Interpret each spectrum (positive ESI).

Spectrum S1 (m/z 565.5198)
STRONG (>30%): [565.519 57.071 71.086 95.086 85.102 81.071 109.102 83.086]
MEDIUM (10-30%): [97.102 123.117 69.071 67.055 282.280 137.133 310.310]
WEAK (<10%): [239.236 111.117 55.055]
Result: Composition C36H69O4+; not identified further. Class: Glycerolipids. Elutes at 15.5 min.
Peaks:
55.055: C4H7+
57.071: C4H9+
67.055: C5H7+
69.071: C5H9+
71.086: C5H11+
81.071: C6H9+
83.086: C6H11+
85.102: C6H13+
95.086: C7H11+
97.102: C7H13+
109.102: C8H13+
111.117: C8H15+
123.117: C9H15+
137.133: C10H17+
565.519: C36H69O4+ precursor

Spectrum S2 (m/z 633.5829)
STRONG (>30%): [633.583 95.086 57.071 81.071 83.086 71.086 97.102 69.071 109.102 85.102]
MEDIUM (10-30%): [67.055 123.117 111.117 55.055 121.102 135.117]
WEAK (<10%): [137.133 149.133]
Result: Composition C41H77O4+; not identified further. Class: Glycerolipids. Elutes at 16.0 min.
Peaks:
55.055: C4H7+
57.071: C4H9+
67.055: C5H7+
69.071: C5H9+
71.086: C5H11+
81.071: C6H9+
83.086: C6H11+
85.102: C6H13+
95.086: C7H11+
97.102: C7H13+
109.102: C8H13+
111.117: C8H15+
121.102: C9H13+
123.117: C9H15+
135.117: C10H15+
137.133: C10H17+
149.133: C11H17+
633.583: C41H77O4+ precursor

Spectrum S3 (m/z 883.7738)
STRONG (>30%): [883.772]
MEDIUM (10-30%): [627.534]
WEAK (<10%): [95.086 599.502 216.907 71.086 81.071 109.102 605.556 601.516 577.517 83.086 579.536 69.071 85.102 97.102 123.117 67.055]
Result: Likely formula C55H104O6 ([M+Na]+, ion C55H104NaO6+). Class: Glycerolipids. Elutes at 15.6 min.
Peaks:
67.055: C5H7+
69.071: C5H9+
71.086: C5H11+
81.071: C6H9+
83.086: C6H11+
85.102: C6H13+
95.086: C7H11+
97.102: C7H13+
109.102: C8H13+
123.117: C9H15+
577.517: C35H70NaO4+
599.502: C37H68NaO4+
627.534: C39H72NaO4+
883.772: C55H104NaO6+ precursor

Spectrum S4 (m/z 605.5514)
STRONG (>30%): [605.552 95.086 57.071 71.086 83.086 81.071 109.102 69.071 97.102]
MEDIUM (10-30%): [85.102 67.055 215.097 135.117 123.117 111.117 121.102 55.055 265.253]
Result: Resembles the [M+H-H2O]+ spectrum of DG 34:1 (m/z 577.5190); the precursor differs by +C2H4. Ion formula C39H73O4+. Likely change: C2H4 more (chain two carbons longer, or two methyls). Elutes at 16.1 min.
Peaks:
55.055: C4H7+
57.071: C4H9+
67.055: C5H7+
69.071: C5H9+
71.086: C5H11+
81.071: C6H9+
83.086: C6H11+
85.102: C6H13+
95.086: C7H11+
97.102: C7H13+
109.102: C8H13+
111.117: C8H15+
121.102: C9H13+
123.117: C9H15+
135.117: C10H15+
605.552: C39H73O4+ precursor

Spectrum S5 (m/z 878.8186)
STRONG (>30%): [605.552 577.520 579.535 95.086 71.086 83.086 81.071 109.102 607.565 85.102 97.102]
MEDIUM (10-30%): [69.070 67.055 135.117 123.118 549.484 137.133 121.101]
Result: Level 3: TG 52:1 | C55H104O6 | [M+NH4]+. Elutes at 15.8 min.
Peaks:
67.055: C5H7+
69.070: C5H9+
71.086: C5H11+
81.071: C6H9+
83.086: C6H11+
85.102: C6H13+
95.086: C7H11+
97.102: C7H13+
109.102: C8H13+
121.101: C9H13+
123.118: C9H15+
135.117: C10H15+
137.133: C10H17+
577.520: C37H69O4+
605.552: C39H73O4+

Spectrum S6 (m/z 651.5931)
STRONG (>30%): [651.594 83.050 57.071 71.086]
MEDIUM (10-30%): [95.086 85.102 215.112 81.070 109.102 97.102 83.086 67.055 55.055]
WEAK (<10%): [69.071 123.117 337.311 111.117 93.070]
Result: Likely formula C41H78O5 ([M+H]+, ion C41H79O5+). Elutes at 15.8 min.
Ranked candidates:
CCCCCCCCCCCCCCCCCC(=O)OCC1(COC(=O)CCCCCCCCCCCCCCCCC)COC1 as [M+H]+ (in silico) (0.13)
CCCCCCCCCCCCCCCCCC(=O)OCC(CO)(CO)COC(=O)CCCCCCCCCCCCCCCCC as [M+H-H2O]+ (0.06)
something else (0.81)
Peaks:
55.055: C4H7+
57.071: C4H9+
67.055: C5H7+
69.071: C5H9+
71.086: C5H11+
81.070: C6H9+
83.050: C5H7O+
83.086: C6H11+
85.102: C6H13+
93.070: C7H9+
95.086: C7H11+
97.102: C7H13+
109.102: C8H13+
111.117: C8H15+
123.117: C9H15+
337.311: C22H41O2+
651.594: C41H79O5+ precursor

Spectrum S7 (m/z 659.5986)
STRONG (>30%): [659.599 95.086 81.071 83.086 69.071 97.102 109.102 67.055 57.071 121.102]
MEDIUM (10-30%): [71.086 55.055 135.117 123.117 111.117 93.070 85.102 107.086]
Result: Composition C43H79O4+; not identified further. Class: Glycerolipids. Elutes at 16.1 min.
Peaks:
55.055: C4H7+
57.071: C4H9+
67.055: C5H7+
69.071: C5H9+
71.086: C5H11+
81.071: C6H9+
83.086: C6H11+
85.102: C6H13+
93.070: C7H9+
95.086: C7H11+
97.102: C7H13+
107.086: C8H11+
109.102: C8H13+
111.117: C8H15+
121.102: C9H13+
123.117: C9H15+
135.117: C10H15+
659.599: C43H79O4+ precursor

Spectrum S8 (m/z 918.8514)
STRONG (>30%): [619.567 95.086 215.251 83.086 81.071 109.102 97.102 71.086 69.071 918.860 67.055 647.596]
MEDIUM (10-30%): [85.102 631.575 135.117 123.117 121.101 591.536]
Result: triacylglycerol; TG 55:2; C58H108O6; [M+NH4]+. Elutes at 15.8 min.
Peaks:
67.055: C5H7+
69.071: C5H9+
71.086: C5H11+
81.071: C6H9+
83.086: C6H11+
85.102: C6H13+
95.086: C7H11+
97.102: C7H13+
109.102: C8H13+
121.101: C9H13+
123.117: C9H15+
135.117: C10H15+
591.536: C38H71O4+
619.567: C40H75O4+
918.860: C58H112NO6+ precursor

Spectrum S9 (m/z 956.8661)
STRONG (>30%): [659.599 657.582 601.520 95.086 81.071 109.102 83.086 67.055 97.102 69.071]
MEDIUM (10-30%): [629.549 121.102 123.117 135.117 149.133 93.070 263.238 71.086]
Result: Lipid: TG 58:4 (C61H110O6, [M+NH4]+). Elutes at 15.6 min.
Peaks:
67.055: C5H7+
69.071: C5H9+
71.086: C5H11+
81.071: C6H9+
83.086: C6H11+
93.070: C7H9+
95.086: C7H11+
97.102: C7H13+
109.102: C8H13+
121.102: C9H13+
123.117: C9H15+
135.117: C10H15+
149.133: C11H17+
263.238: C18H31O+
601.520: C39H69O4+
657.582: C43H77O4+
659.599: C43H79O4+

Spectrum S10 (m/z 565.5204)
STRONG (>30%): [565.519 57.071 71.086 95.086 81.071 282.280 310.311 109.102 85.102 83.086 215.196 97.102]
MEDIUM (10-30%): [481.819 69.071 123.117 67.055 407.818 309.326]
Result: Best ion formula, uncertain: C36H69O4+. Elutes at 15.8 min.
Peaks:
57.071: C4H9+
67.055: C5H7+
69.071: C5H9+
71.086: C5H11+
81.071: C6H9+
83.086: C6H11+
85.102: C6H13+
95.086: C7H11+
97.102: C7H13+
109.102: C8H13+
123.117: C9H15+
565.519: C36H69O4+ precursor

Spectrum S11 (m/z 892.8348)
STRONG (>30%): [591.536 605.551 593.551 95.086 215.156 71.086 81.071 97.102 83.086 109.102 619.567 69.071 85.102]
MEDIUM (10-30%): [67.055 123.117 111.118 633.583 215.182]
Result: triacylglycerol; TG 53:1; C56H106O6; [M+NH4]+. Elutes at 15.8 min.
Peaks:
67.055: C5H7+
69.071: C5H9+
71.086: C5H11+
81.071: C6H9+
83.086: C6H11+
85.102: C6H13+
95.086: C7H11+
97.102: C7H13+
109.102: C8H13+
111.118: C8H15+
123.117: C9H15+
591.536: C38H71O4+
593.551: C38H73O4+
605.551: C39H73O4+
619.567: C40H75O4+
633.583: C41H77O4+

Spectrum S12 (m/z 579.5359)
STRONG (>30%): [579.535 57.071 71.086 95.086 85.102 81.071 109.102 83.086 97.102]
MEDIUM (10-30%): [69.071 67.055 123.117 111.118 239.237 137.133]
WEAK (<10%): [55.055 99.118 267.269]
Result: Composition C37H71O4+; not identified further. Class: Glycerolipids. Elutes at 15.8 min.
Peaks:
55.055: C4H7+
57.071: C4H9+
67.055: C5H7+
69.071: C5H9+
71.086: C5H11+
81.071: C6H9+
83.086: C6H11+
85.102: C6H13+
95.086: C7H11+
97.102: C7H13+
99.118: C7H15+
109.102: C8H13+
111.118: C8H15+
123.117: C9H15+
137.133: C10H17+
267.269: C18H35O+
579.535: C37H71O4+ precursor

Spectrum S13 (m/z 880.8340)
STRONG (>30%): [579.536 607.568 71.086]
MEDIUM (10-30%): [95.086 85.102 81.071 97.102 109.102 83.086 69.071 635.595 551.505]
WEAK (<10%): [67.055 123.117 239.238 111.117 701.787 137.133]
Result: Level 3: TG 52:0 | C55H106O6 | [M+NH4]+. Elutes at 16.2 min.
Peaks:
67.055: C5H7+
69.071: C5H9+
71.086: C5H11+
81.071: C6H9+
83.086: C6H11+
85.102: C6H13+
95.086: C7H11+
97.102: C7H13+
109.102: C8H13+
111.117: C8H15+
123.117: C9H15+
137.133: C10H17+
239.238: C16H31O+
551.505: C35H67O4+
579.536: C37H71O4+
607.568: C39H75O4+

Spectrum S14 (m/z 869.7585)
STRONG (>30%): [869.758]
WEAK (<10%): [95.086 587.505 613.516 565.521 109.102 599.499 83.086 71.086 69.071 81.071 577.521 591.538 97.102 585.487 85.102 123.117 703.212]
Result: Likely formula C54H102O6 ([M+Na]+, ion C54H102NaO6+). Class: Glycerolipids. Elutes at 15.4 min.
Peaks:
69.071: C5H9+
71.086: C5H11+
81.071: C6H9+
83.086: C6H11+
85.102: C6H13+
95.086: C7H11+
97.102: C7H13+
109.102: C8H13+
123.117: C9H15+
585.487: C36H66NaO4+
591.538: C38H71O4+
869.758: C54H102NaO6+ precursor

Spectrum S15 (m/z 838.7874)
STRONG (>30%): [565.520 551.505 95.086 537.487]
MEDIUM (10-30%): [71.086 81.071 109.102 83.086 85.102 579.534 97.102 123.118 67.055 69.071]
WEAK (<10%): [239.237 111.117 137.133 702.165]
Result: [M+NH4]+ of TG 49:0, C52H100O6 (rule-based lipid annotation). Elutes at 15.4 min.
Peaks:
67.055: C5H7+
69.071: C5H9+
71.086: C5H11+
81.071: C6H9+
83.086: C6H11+
85.102: C6H13+
95.086: C7H11+
97.102: C7H13+
109.102: C8H13+
111.117: C8H15+
123.118: C9H15+
137.133: C10H17+
239.237: C16H31O+
551.505: C35H67O4+
565.520: C36H69O4+

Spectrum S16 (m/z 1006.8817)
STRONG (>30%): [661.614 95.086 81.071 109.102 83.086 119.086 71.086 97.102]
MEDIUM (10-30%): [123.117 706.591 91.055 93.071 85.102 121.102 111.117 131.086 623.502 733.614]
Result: Lipid: TG 62:7 (C65H112O6, [M+NH4]+). Only the total of carbons and double bonds is known. Elutes at 15.7 min.
Peaks:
71.086: C5H11+
81.071: C6H9+
83.086: C6H11+
85.102: C6H13+
91.055: C7H7+
93.071: C7H9+
95.086: C7H11+
97.102: C7H13+
109.102: C8H13+
111.117: C8H15+
119.086: C9H11+
121.102: C9H13+
123.117: C9H15+
131.086: C10H11+
661.614: C43H81O4+
706.591: C47H78O4+•
733.614: C49H81O4+

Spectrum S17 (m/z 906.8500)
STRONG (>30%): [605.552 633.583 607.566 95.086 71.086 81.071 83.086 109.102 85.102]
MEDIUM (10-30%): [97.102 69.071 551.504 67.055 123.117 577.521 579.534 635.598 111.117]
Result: Lipid: TG 54:1 (C57H108O6, [M+NH4]+). Elutes at 16.1 min.
Peaks:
67.055: C5H7+
69.071: C5H9+
71.086: C5H11+
81.071: C6H9+
83.086: C6H11+
85.102: C6H13+
95.086: C7H11+
97.102: C7H13+
109.102: C8H13+
111.117: C8H15+
123.117: C9H15+
577.521: C37H69O4+
605.552: C39H73O4+
633.583: C41H77O4+
635.598: C41H79O4+

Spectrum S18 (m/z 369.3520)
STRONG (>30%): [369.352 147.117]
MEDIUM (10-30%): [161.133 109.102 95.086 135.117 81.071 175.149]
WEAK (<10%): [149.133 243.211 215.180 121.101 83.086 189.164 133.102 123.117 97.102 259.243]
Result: Composition C27H45+; not identified further. Class: Steroids and steroid derivatives. Elutes at 15.5 min.
Peaks:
81.071: C6H9+
83.086: C6H11+
95.086: C7H11+
97.102: C7H13+
109.102: C8H13+
121.101: C9H13+
123.117: C9H15+
133.102: C10H13+
135.117: C10H15+
147.117: C11H15+
149.133: C11H17+
161.133: C12H17+
175.149: C13H19+
189.164: C14H21+
215.180: C16H23+
243.211: C18H27+
259.243: C19H31+
369.352: C27H45+ precursor

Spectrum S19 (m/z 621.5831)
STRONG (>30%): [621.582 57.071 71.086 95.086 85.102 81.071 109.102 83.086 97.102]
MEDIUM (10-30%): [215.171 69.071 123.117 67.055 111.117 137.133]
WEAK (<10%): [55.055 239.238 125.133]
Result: Composition C40H77O4+; not identified further. Class: Glycerolipids. Elutes at 15.9 min.
Peaks:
55.055: C4H7+
57.071: C4H9+
67.055: C5H7+
69.071: C5H9+
71.086: C5H11+
81.071: C6H9+
83.086: C6H11+
85.102: C6H13+
95.086: C7H11+
97.102: C7H13+
109.102: C8H13+
111.117: C8H15+
123.117: C9H15+
125.133: C9H17+
137.133: C10H17+
239.238: C16H31O+
621.582: C40H77O4+ precursor

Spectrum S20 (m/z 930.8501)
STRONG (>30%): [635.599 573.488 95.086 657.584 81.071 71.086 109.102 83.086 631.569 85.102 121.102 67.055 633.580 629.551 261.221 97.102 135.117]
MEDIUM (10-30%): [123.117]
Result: Level 3: TG 56:3 | C59H108O6 | [M+NH4]+. Sum composition; the individual chains are not resolved. Elutes at 15.8 min.
Peaks:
67.055: C5H7+
71.086: C5H11+
81.071: C6H9+
83.086: C6H11+
85.102: C6H13+
95.086: C7H11+
97.102: C7H13+
109.102: C8H13+
121.102: C9H13+
123.117: C9H15+
135.117: C10H15+
573.488: C37H65O4+
629.551: C41H73O4+
631.569: C41H75O4+
635.599: C41H79O4+
657.584: C43H77O4+

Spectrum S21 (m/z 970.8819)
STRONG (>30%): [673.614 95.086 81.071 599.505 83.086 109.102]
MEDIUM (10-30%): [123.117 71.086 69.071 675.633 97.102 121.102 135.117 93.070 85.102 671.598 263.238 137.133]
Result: triacylglycerol; TG 59:4; C62H112O6; [M+NH4]+. Elutes at 15.9 min.
Peaks:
69.071: C5H9+
71.086: C5H11+
81.071: C6H9+
83.086: C6H11+
85.102: C6H13+
93.070: C7H9+
95.086: C7H11+
97.102: C7H13+
109.102: C8H13+
121.102: C9H13+
123.117: C9H15+
135.117: C10H15+
137.133: C10H17+
263.238: C18H31O+
599.505: C39H67O4+
671.598: C44H79O4+
673.614: C44H81O4+
675.633: C44H83O4+

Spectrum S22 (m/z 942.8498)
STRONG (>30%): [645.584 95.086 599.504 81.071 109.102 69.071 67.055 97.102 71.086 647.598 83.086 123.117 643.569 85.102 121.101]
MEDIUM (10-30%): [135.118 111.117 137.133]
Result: [M+NH4]+ of TG 57:4, C60H108O6 (rule-based lipid annotation). Elutes at 15.5 min.
Peaks:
67.055: C5H7+
69.071: C5H9+
71.086: C5H11+
81.071: C6H9+
83.086: C6H11+
85.102: C6H13+
95.086: C7H11+
97.102: C7H13+
109.102: C8H13+
111.117: C8H15+
121.101: C9H13+
123.117: C9H15+
135.118: C10H15+
137.133: C10H17+
599.504: C39H67O4+
643.569: C42H75O4+
645.584: C42H77O4+
647.598: C42H79O4+

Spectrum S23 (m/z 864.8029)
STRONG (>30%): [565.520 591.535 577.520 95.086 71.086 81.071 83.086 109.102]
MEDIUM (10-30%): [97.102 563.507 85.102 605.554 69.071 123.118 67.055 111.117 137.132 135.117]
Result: Level 3: TG 51:1 | C54H102O6 | [M+NH4]+. Only the total of carbons and double bonds is known. Elutes at 15.4 min.
Peaks:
67.055: C5H7+
69.071: C5H9+
71.086: C5H11+
81.071: C6H9+
83.086: C6H11+
85.102: C6H13+
95.086: C7H11+
97.102: C7H13+
109.102: C8H13+
111.117: C8H15+
123.118: C9H15+
135.117: C10H15+
137.132: C10H17+
563.507: C36H67O4+
565.520: C36H69O4+
577.520: C37H69O4+
591.535: C38H71O4+
605.554: C39H73O4+

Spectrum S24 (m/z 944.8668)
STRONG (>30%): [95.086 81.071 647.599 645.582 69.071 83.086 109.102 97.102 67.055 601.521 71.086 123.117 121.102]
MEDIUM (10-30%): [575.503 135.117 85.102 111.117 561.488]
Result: triacylglycerol; TG 57:3; C60H110O6; [M+NH4]+. Elutes at 15.8 min.
Peaks:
67.055: C5H7+
69.071: C5H9+
71.086: C5H11+
81.071: C6H9+
83.086: C6H11+
85.102: C6H13+
95.086: C7H11+
97.102: C7H13+
109.102: C8H13+
111.117: C8H15+
121.102: C9H13+
123.117: C9H15+
135.117: C10H15+
561.488: C36H65O4+
601.521: C39H69O4+
647.599: C42H79O4+

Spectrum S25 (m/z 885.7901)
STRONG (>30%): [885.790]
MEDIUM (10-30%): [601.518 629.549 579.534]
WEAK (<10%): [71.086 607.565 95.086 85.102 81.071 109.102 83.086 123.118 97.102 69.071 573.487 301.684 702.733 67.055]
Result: Best ion formula, uncertain: C55H106NaO6+. Elutes at 16.1 min.
Peaks:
67.055: C5H7+
69.071: C5H9+
71.086: C5H11+
81.071: C6H9+
83.086: C6H11+
85.102: C6H13+
95.086: C7H11+
97.102: C7H13+
109.102: C8H13+
123.118: C9H15+
573.487: C35H66NaO4+
579.534: C35H72NaO4+
601.518: C37H70NaO4+
607.565: C37H76NaO4+
629.549: C39H74NaO4+
885.790: C55H106NaO6+ precursor

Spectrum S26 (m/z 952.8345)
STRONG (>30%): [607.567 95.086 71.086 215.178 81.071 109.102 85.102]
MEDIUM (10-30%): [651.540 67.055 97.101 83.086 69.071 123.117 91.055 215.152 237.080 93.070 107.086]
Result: Level 3: TG 58:6 | C61H106O6 | [M+NH4]+. Elutes at 15.4 min.
Peaks:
67.055: C5H7+
69.071: C5H9+
71.086: C5H11+
81.071: C6H9+
83.086: C6H11+
85.102: C6H13+
91.055: C7H7+
93.070: C7H9+
95.086: C7H11+
97.101: C7H13+
107.086: C8H11+
109.102: C8H13+
123.117: C9H15+
237.080: C15H11NO2+•
607.567: C39H75O4+
651.540: C43H71O4+

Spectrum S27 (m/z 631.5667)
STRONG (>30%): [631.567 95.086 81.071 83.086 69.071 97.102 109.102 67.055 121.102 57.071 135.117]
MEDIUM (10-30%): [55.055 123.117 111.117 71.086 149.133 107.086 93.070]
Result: Composition C41H75O4+; not identified further. Class: Glycerolipids. Elutes at 15.6 min.
Peaks:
55.055: C4H7+
57.071: C4H9+
67.055: C5H7+
69.071: C5H9+
71.086: C5H11+
81.071: C6H9+
83.086: C6H11+
93.070: C7H9+
95.086: C7H11+
97.102: C7H13+
107.086: C8H11+
109.102: C8H13+
111.117: C8H15+
121.102: C9H13+
123.117: C9H15+
135.117: C10H15+
149.133: C11H17+
631.567: C41H75O4+ precursor

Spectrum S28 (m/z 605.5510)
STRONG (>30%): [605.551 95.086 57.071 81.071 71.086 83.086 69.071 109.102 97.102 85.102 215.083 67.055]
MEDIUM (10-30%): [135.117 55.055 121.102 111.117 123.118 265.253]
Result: Composition C39H73O4+; not identified further. Class: Glycerolipids. Elutes at 15.7 min.
Peaks:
55.055: C4H7+
57.071: C4H9+
67.055: C5H7+
69.071: C5H9+
71.086: C5H11+
81.071: C6H9+
83.086: C6H11+
85.102: C6H13+
95.086: C7H11+
97.102: C7H13+
109.102: C8H13+
111.117: C8H15+
121.102: C9H13+
123.118: C9H15+
135.117: C10H15+
265.253: C18H33O+
605.551: C39H73O4+ precursor

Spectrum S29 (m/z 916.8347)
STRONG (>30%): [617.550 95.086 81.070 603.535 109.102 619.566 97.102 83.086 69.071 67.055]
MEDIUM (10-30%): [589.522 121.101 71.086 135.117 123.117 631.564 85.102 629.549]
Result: triacylglycerol; TG 55:3; C58H106O6; [M+NH4]+. Sum composition; the individual chains are not resolved. Elutes at 15.4 min.
Peaks:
67.055: C5H7+
69.071: C5H9+
71.086: C5H11+
81.070: C6H9+
83.086: C6H11+
85.102: C6H13+
95.086: C7H11+
97.102: C7H13+
109.102: C8H13+
121.101: C9H13+
123.117: C9H15+
135.117: C10H15+
589.522: C38H69O4+
603.535: C39H71O4+
619.566: C40H75O4+

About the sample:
Organism or sample type: Danio rerio
Mass spectrometer: Thermo Q Exactive HF-X Orbitrap
Preparation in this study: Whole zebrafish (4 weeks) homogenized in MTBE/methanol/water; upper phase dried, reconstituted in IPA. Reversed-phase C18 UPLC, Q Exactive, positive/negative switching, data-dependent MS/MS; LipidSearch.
Material: muscle
Time: 4 weeks
Genotype: tango2 mutant
Method: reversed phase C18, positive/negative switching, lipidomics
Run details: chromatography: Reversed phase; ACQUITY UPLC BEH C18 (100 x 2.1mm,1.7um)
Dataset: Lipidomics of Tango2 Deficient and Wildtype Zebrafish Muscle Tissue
